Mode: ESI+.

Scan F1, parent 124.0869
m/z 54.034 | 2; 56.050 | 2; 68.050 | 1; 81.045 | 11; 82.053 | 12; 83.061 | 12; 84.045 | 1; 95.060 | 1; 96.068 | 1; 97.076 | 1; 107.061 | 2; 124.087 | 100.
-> The ion is C6H10N3+. Retention time: 418 s.

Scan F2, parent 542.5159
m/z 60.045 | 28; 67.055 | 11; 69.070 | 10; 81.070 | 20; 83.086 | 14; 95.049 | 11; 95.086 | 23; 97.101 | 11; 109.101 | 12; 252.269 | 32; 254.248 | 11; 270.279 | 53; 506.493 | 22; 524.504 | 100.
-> Main product ions: 524.504 C33H66NO3+, 506.493 C33H64NO2+, 270.279 C17H36NO+, 252.269 C17H34N+, 95.086 C7H11+, 60.045 C2H6NO+. Likely formula C33H67NO4 ([M+H]+, ion C33H68NO4+). Likely class: Sphingolipids. Retention time: 419 s.

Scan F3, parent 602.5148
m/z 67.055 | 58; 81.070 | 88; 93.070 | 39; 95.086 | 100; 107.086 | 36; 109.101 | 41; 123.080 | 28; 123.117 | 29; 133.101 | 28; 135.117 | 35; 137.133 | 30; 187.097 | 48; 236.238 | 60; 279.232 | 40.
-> Fragments: 236.238 C16H30N+, 95.086 C7H11+, 81.070 C6H9+. Precursor ion composition C38H68NO4+; no structure assigned. Retention time: 419 s.

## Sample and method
Source: Homo sapiens
Instrument: Q Exactive
Extract: ethanol-water (9:1)
Clinical group: healthy
Method: C18 positive ESI, Q Exactive
Material: feces
Title: Amerindians UrbanizationGradient
Keywords: feces, urine, skin, urban
